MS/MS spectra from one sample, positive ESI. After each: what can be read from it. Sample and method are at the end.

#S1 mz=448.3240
75.0266,1.00 = C3H7S+;
81.0701,0.10 = C6H9+;
92.0529,0.27 = C3H10NS+;
119.0856,0.05 = C9H11+;
121.1012,0.05 = C9H13+;
133.1011,0.05 = C10H13+;
135.1167,0.06 = C10H15+;
147.1166,0.07 = C11H15+;
149.1326,0.05 = C11H17+;
161.1326,0.11 = C12H17+;
174.0946,0.08 = C8H16NOS+;
175.1482,0.09 = C13H19+;
177.1271,0.06 = C12H17O+;
187.1484,0.05;
201.1637,0.08 = C15H21+;
211.1471,0.05;
215.1796,0.07 = C16H23+;
321.2571,0.10 = C24H33+;
339.2683,0.14 = C24H35O+;
430.3139,0.44 = C27H44NOS+ loss of H2O;
431.3174,0.08;
448.3233,0.16 = C27H46NO2S+ (precursor)
Assignment: Level 3: related to the [M+H-H2O]+ ion of Met-CDCA, CSCCC(NC(=O)CCC(C)C1CCC2C3C(O)CC4CC(O)CCC4(C)C3CCC12C)C(=O)O, with -C2H2O2 (-58.0055 Da). Ion formula C27H46NO2S+. The link is tentative. Retention 318 s.

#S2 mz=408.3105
81.0701,0.04;
109.1011,0.09 = C8H13+;
119.0857,0.04;
121.1014,0.04;
133.1011,0.05;
145.1014,0.36;
147.1169,0.05;
149.1326,0.09;
199.1484,0.10;
201.1640,0.05;
213.1636,0.08;
215.1802,0.09;
309.2575,1.00 = C23H33+ loss of CH9NO4;
310.2620,0.18;
319.2421,0.05;
337.2518,0.25 = C24H33O+ loss of H9NO3;
338.2555,0.04;
355.2636,0.90 = C24H35O2+ loss of 2 H2O + NH3;
356.2663,0.04;
373.2744,0.69 = C24H37O3+ loss of H2O + NH3;
374.2773,0.11;
391.2848,0.15 = C24H39O4+ loss of NH3
Assignment: Tentative: 12-Ketolithocholic acid (C24H38O4, [M+NH4]+), CC(CCC(=O)O)C1CCC2C3CCC4CC(O)CCC4(C)C3CC(=O)C12C, or a close isomer. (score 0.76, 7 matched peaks). Retention 325 s.

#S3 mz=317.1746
81.0702,0.04 = C6H9+;
95.0854,0.05 = C7H11+;
119.0863,0.04;
135.1168,0.03;
149.0965,0.06 = C10H13O+;
163.1111,0.06 = C11H15O+;
165.0911,1.00 = C10H13O2+;
177.0914,0.14 = C11H13O2+;
187.1116,0.04;
189.0908,0.04;
199.1121,0.05 = C14H15O+;
203.1067,0.15 = C13H15O2+;
205.0858,0.05 = C12H13O3+;
215.1425,0.05 = C15H19O+;
225.1272,0.05 = C16H17O+ loss of C3H8O3;
228.1139,0.05;
243.1374,0.21 = C16H19O2+ loss of C3H6O2;
261.1487,0.12 = C16H21O3+ loss of C3H4O;
271.1691,0.12 = C18H23O2+ loss of CH2O2;
271.2054,0.13;
299.2003,0.04;
317.1768,0.05 = C19H25O4+ (precursor)
Assignment: The ion is C19H25O4+. Likely class: Benzopyrans. (p = 1.00). Retention 328 s.

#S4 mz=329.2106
54.9792,0.06;
57.0425,0.07;
66.0561,0.06;
81.0700,0.08 = C6H9+;
90.9766,0.29;
93.0702,0.08 = C7H9+;
133.1011,0.07 = C10H13+;
151.0762,0.08 = C9H11O2+;
165.0914,0.81 = C10H13O2+;
175.1119,0.12 = C12H15O+;
199.1119,0.18 = C14H15O+;
203.1068,1.00 = C13H15O2+;
217.1217,0.11 = C14H17O2+;
220.9345,0.13;
296.1780,0.09;
311.1993,0.27 = C21H27O2+ loss of H2O;
329.2113,0.47 = C21H29O3+ (precursor)
Assignment: The ion is C21H29O3+. (p = 1.00). Retention 331 s.

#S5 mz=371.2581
105.0700,0.07 = C8H9+;
107.0855,0.07 = C8H11+;
119.0856,0.08 = C9H11+;
133.1013,0.05 = C10H13+;
145.1013,0.35 = C11H13+;
147.1169,0.93 = C11H15+;
148.1201,0.05;
159.1167,0.08 = C12H15+;
161.1330,0.09 = C12H17+;
165.1273,0.10 = C11H17O+;
185.1325,0.05 = C14H17+;
197.1330,0.07 = C15H17+;
199.1480,0.14 = C15H19+;
211.1481,0.08 = C16H19+;
213.1642,0.10 = C16H21+;
243.1380,0.05 = C16H19O2+;
307.2411,0.16 = C23H31+ loss of CH2O2 + H2O;
325.2526,1.00 = C23H33O+ loss of CH2O2;
326.2551,0.13;
335.2365,0.10 = C24H31O+ loss of 2 H2O;
353.2473,0.19 = C24H33O2+ loss of H2O;
371.2584,0.45 = C24H35O3+ (precursor)
Assignment: The ion is C24H35O3+. Likely class: Steroids and steroid derivatives. (p = 1.00). Retention 330 s.

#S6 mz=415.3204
69.0703,0.23 = C5H9+;
80.9480,0.50;
81.0701,0.25 = C6H9+;
93.0698,0.09 = C7H9+;
95.0854,0.14 = C7H11+;
99.0810,0.10 = C6H11O+;
105.0697,0.11 = C8H9+;
107.0855,0.14 = C8H11+;
109.1011,0.09 = C8H13+;
119.0858,0.13 = C9H11+;
121.1011,0.07 = C9H13+;
133.1008,0.25 = C10H13+;
135.1165,0.08 = C10H15+;
147.1170,0.09 = C11H15+;
157.1011,0.08 = C12H13+;
159.1168,0.10 = C12H15+;
161.1318,0.12 = C12H17+;
180.8882,0.07;
287.2006,1.00 = C19H27O2+;
397.3116,0.28 = C27H41O2+ loss of H2O;
398.3137,0.07;
415.3220,0.59 = C27H43O3+ (precursor)
Assignment: The ion is C27H43O3+. Likely class: Steroids and steroid derivatives. (p = 1.00). Retention 335 s.

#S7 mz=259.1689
76.0644,0.07;
81.0699,0.09 = C6H9+;
93.0703,0.07 = C7H9+;
95.9892,0.06;
107.8473,0.06;
109.1011,0.08 = C8H13+;
121.1013,0.07 = C9H13+;
123.8513,0.06;
123.9436,0.07;
136.1122,0.07;
143.0858,0.09 = C11H11+;
145.1019,0.08 = C11H13+;
157.1012,0.11 = C12H13+;
159.1167,0.12 = C12H15+;
171.1177,0.11 = C13H15+ loss of C4H8O2;
185.1326,0.13 = C14H17+ loss of C3H6O2;
213.1641,1.00 = C16H21+ loss of CH2O2;
224.1250,0.29;
241.1580,0.08 = C17H21O+ loss of H2O;
245.1481,0.07;
259.1692,0.70 = C17H23O2+ (precursor)
Assignment: The ion is C17H23O2+. (p = 1.00). Retention 326 s.

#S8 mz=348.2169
57.0707,0.03;
91.0542,0.02;
95.0858,0.05 = C7H11+;
109.1013,0.25 = C8H13+;
131.0859,0.03;
143.0863,0.05 = C11H11+;
146.8218,0.03;
157.1015,0.10 = C12H13+;
163.0758,0.04;
189.0911,0.06 = C12H13O2+;
203.1067,0.59 = C13H15O2+;
204.1120,0.03;
215.1073,0.04;
239.1797,0.12 = C18H23+;
285.1845,1.00 = C19H25O2+ loss of CH5NO2;
286.1895,0.06;
348.2183,0.12 = C20H30NO4+ (precursor)
Assignment: The ion is C20H30NO4+. (p = 1.00). Retention 314 s.

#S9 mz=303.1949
95.0856,0.10 = C7H11+;
105.0700,0.03 = C8H9+;
107.0861,0.03 = C8H11+;
109.1015,0.04 = C8H13+;
121.1008,0.30 = C9H13+;
123.1170,0.05 = C9H15+;
131.0856,0.05 = C10H11+;
133.1012,0.09 = C10H13+;
137.0963,0.33 = C9H13O+;
139.1117,0.05 = C9H15O+;
147.1166,0.05 = C11H15+;
149.0963,0.11 = C10H13O+;
163.1114,0.04 = C11H15O+;
167.1070,0.04 = C10H15O2+;
177.0919,0.05 = C11H13O2+;
199.1483,0.03 = C15H19+;
239.1791,0.05 = C18H23+ loss of CH2O2 + H2O;
246.2423,0.03;
257.1901,0.35 = C18H25O+ loss of CH2O2;
258.1922,0.04;
285.1843,0.04 = C19H25O2+ loss of H2O;
303.1953,1.00 = C19H27O3+ (precursor)
Assignment: The ion is C19H27O3+. Likely class: Prenol lipids. (p = 1.00). Retention 332 s.

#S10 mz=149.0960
65.0388,0.01;
67.0545,0.01 = C5H7+ loss of C5H6O;
69.0705,0.01 = C5H9+ loss of C5H4O;
79.0545,0.06 = C6H7+ loss of C4H6O;
81.0701,0.05 = C6H9+ loss of C4H4O;
91.0544,0.03 = C7H7+ loss of C3H6O;
93.0700,0.22 = C7H9+ loss of C3H4O;
103.0542,0.01;
105.0699,0.10 = C8H9+ loss of C2H4O;
107.0856,0.07 = C8H11+ loss of C2H2O;
119.0856,0.01 = C9H11+ loss of CH2O;
121.0285,0.03;
121.0650,0.01;
121.1012,0.20 = C9H13+ loss of CO;
123.0800,0.01 = C8H11O+ loss of C2H2;
149.0962,1.00 = C10H13O+ (precursor)
Assignment: C10H13O+; most likely C10H12O as [M+H]+. No structure assigned. (p = 0.71). Retention 320 s.
Structure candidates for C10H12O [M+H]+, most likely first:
- Mesitaldehyde, Cc1cc(C)c(C=O)c(C)c1, p=0.10
- Cuminaldehyde, CC(C)c1ccc(C=O)cc1, p=0.03
- 2,4,5-trimethylbenzaldehyde, Cc1cc(C)c(C=O)cc1C, p=0.03
- other, p=0.84

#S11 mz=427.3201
55.0548,0.06 = C4H7+;
80.1079,0.06;
81.0703,0.09 = C6H9+;
95.0858,0.11 = C7H11+;
97.9867,0.06;
107.0863,0.09 = C8H11+;
109.1017,0.11 = C8H13+;
149.0963,1.00 = C10H13O+;
159.1177,0.13 = C12H15+;
173.1338,0.10;
189.1274,0.12 = C13H17O+;
201.1661,0.07
Assignment: The ion is C28H43O3+. (p = 1.00). Retention 331 s.

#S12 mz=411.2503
50.9647,0.02;
69.0702,0.03 = C5H9+;
81.0701,0.05 = C6H9+;
107.0860,0.03 = C8H11+;
109.1014,0.05 = C8H13+;
119.0854,0.03 = C9H11+;
121.1018,0.02 = C9H13+;
143.1794,0.03 = C10H23+;
175.1121,0.03 = C12H15O+;
189.1255,0.02 = C11H18NaO+;
215.1428,0.05 = C15H19O+;
285.2238,0.03;
411.2497,1.00 = C24H36NaO4+ (precursor)
Assignment: C24H36NaO4+; most likely C24H36O4 as [M+Na]+. No structure assigned. (p = 0.94). Retention 332 s.
Structure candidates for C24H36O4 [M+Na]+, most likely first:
- 3beta-Hydroxy-11-oxo-5beta-chol-8-en-24-oic Acid, CC(CCC(=O)O)C1CCC2C3=C(C(=O)CC21C)C1(C)CCC(O)CC1CC3, p=0.13
- CC(CCC(=O)O)C1CC(=O)C2=C3CCC4CC(O)CCC4(C)C3CCC21C, p=0.09
- other, p=0.78

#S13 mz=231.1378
58.0656,0.06;
81.0701,0.21 = C6H9+;
97.0646,0.04 = C6H9O+;
109.0650,0.05 = C7H9O+;
135.0805,1.00 = C9H11O+ loss of C6H8O;
173.0962,0.18 = C12H13O+ loss of C3H6O;
185.1333,0.06 = C14H17+ loss of CH2O2;
187.1117,0.79 = C13H15O+ loss of C2H4O;
203.1437,0.05 = C14H19O+ loss of CO;
213.1269,0.57 = C15H17O+ loss of H2O;
231.1382,0.68 = C15H19O2+ (precursor)
Assignment: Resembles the [M+H-H2O]+ spectrum of delta-CEHC (Cc1cc(O)cc2c1OC(C)(CCC(=O)O)CC2, m/z 233.1172); the precursor differs by +CH2 -O. Ion formula C15H19O2+. The formula is firmer than the structure. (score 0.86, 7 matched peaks). Retention 333 s.

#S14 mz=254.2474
55.0547,0.04 = C4H7+;
56.0500,0.12 = C3H6N+;
57.0703,0.05 = C4H9+;
67.0546,0.05 = C5H7+;
69.0704,0.14 = C5H9+;
79.0544,0.04 = C6H7+;
81.0701,0.14 = C6H9+;
82.0654,0.04 = C5H8N+;
83.0858,0.11 = C6H11+;
86.0602,0.03 = C4H8NO+;
93.0702,0.05 = C7H9+;
95.0858,0.13 = C7H11+;
109.1012,0.05 = C8H13+;
121.1011,0.06 = C9H13+;
147.1171,0.04;
171.1166,0.03;
195.1382,0.11;
224.2374,0.14 = C15H30N+ loss of CH2O;
236.2370,0.13 = C16H30N+ loss of H2O;
238.1714,0.04;
239.1749,0.03;
254.2478,1.00 = C16H32NO+ (precursor)
Assignment: The ion is C16H32NO+. (p = 1.00). Retention 316 s.

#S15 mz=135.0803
65.0389,0.01 = C5H5+ loss of C4H6O;
67.0545,0.01 = C5H7+ loss of C4H4O;
79.0544,0.14 = C6H7+ loss of C3H4O;
91.0543,0.11 = C7H7+ loss of C2H4O;
93.0699,0.01 = C7H9+ loss of C2H2O;
105.0700,0.07 = C8H9+ loss of CH2O;
107.0495,0.01 = C7H7O+ loss of C2H4;
107.0855,0.16 = C8H11+ loss of CO;
109.0648,0.02 = C7H9O+ loss of C2H2;
115.0544,0.01;
135.0804,1.00 = C9H11O+ (precursor)
Assignment: The ion is C9H11O+. (p = 1.00). Retention 332 s.

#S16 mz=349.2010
72.0461,0.03;
83.0858,0.03;
91.9121,0.04;
171.1171,0.25 = C13H15+;
176.9773,0.04;
203.9529,0.04;
217.1226,0.06 = C14H17O2+;
239.1791,0.05 = C18H23+;
257.1900,1.00 = C18H25O+ loss of C2H4O4;
258.1940,0.07;
270.0484,0.04;
285.1844,0.19 = C19H25O2+ loss of CH2O2 + H2O;
303.1938,0.06;
331.1902,0.22 = C20H27O4+ loss of H2O;
349.2009,0.06 = C20H29O5+ (precursor)
Assignment: C20H29O5+; most likely C20H28O5 as [M+H]+. No structure assigned. (p = 0.94). Retention 325 s.
Structure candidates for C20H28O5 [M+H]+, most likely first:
- Gibberellin A14, C=C1CC23CC1CCC2C1(C)CCC(O)C(C)(C(=O)O)C1C3C(=O)O, p=0.27
- other, p=0.73

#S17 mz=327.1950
95.0861,0.03;
98.9843,0.19;
107.0856,0.03;
147.1173,0.07 = C11H15+;
149.1330,0.02;
161.1331,0.09 = C12H17+;
173.0968,0.04;
183.0810,0.07 = C13H11O+;
187.1119,0.70 = C13H15O+;
197.1339,0.02;
199.1491,0.02;
207.1182,0.07;
224.1204,0.07;
225.1277,0.38 = C16H17O+;
225.1632,0.03;
226.1319,0.03;
249.1645,0.02;
267.1743,1.00 = C19H23O+ loss of C2H4O2;
268.1789,0.11;
298.1288,0.02;
309.2591,0.11;
327.1956,0.26 = C21H27O3+ (precursor)
Assignment: The ion is C21H27O3+. (p = 1.00). Retention 316 s.
Structure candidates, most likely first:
- COC(=O)C1(C)CCCC2(C)C1=CC(=O)c1cc(C(C)C)ccc12 as [M+H]+, p=0.20
- COC(=O)C1(C)CCCC2(C)c3ccc(C(C)C)cc3C(=O)C(O)C12 as [M+H-H2O]+, p=0.13
- other, p=0.67

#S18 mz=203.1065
95.0857,0.02;
107.0853,0.03;
119.0858,0.03;
129.0700,0.07 = C10H9+ loss of C3H6O2;
142.0777,0.03;
147.1169,0.03;
157.1013,1.00 = C12H13+ loss of CH2O2;
158.1042,0.06;
203.1066,0.48 = C13H15O2+ (precursor)
Assignment: The ion is C13H15O2+. (p = 0.99). Retention 314 s.

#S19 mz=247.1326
71.0495,0.12 = C4H7O+;
93.0700,0.12 = C7H9+;
99.0442,0.53 = C5H7O2+;
101.0597,0.20 = C5H9O2+;
105.0701,0.14 = C8H9+;
119.0855,0.17 = C9H11+;
124.0868,0.32;
129.0548,0.11 = C6H9O3+;
131.0858,0.11 = C10H11+;
133.0648,0.21 = C9H9O+;
145.0647,0.24 = C10H9O+;
149.0599,0.14 = C9H9O2+ loss of C6H10O;
159.1167,0.33 = C12H15+ loss of C3H4O3;
169.1010,0.16 = C13H13+ loss of C2H6O3;
173.0972,0.20 = C12H13O+ loss of C3H6O2;
183.1173,0.15 = C14H15+ loss of CH2O2 + H2O;
185.0959,0.33 = C13H13O+ loss of C2H6O2;
187.1116,0.76 = C13H15O+ loss of C2H4O2;
201.1274,0.61 = C14H17O+ loss of CH2O2;
211.1124,0.15 = C15H15O+ loss of 2 H2O;
229.1224,1.00 = C15H17O2+ loss of H2O;
247.1328,0.62 = C15H19O3+ (precursor)
Assignment: The ion is C15H19O3+. (p = 1.00). Retention 337 s.

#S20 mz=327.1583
202.0840,0.02;
211.1118,0.07 = C15H15O+;
224.1263,0.02;
238.1001,0.07;
239.1069,0.24 = C16H15O2+ loss of C4H8O2;
240.1133,0.02;
241.1228,0.03;
281.1534,0.57 = C19H21O2+ loss of CH2O2;
282.1567,0.06;
283.1689,0.15 = C19H23O2+ loss of CO2;
299.1640,1.00 = C19H23O3+ loss of CO;
300.1669,0.08;
327.1591,0.41 = C20H23O4+ (precursor)
Assignment: The ion is C20H23O4+. (p = 1.00). Retention 321 s.
Structure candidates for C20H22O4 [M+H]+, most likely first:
- triptonolide, CC(C)c1ccc2c(c1O)C(=O)CC1C3=C(CCC21C)C(=O)OC3, p=0.24
- CC(C)C1=CC2=CC3OC(=O)C4(C)CCC=C(C2=C(O)C1=O)C34C, p=0.11
- CC(C)c1cc2c(cc1O)C1(C)CCCC3(C)C(=O)OC(=C31)C2=O, p=0.09
- Triptoquinonide, CC(C)C1=CC(=O)C2=C(CCC3C4=C(CCC23C)C(=O)OC4)C1=O, p=0.05
- other, p=0.51

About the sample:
Organism: Rattus norvegicus
Mass spectrometer: Q Exactive
Preparation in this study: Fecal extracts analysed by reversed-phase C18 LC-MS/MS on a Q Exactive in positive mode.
Material: feces
Treatment: prebiotic diet
Setting: normal light-dark cycle
Study: ONR Primary - Rat - fecal
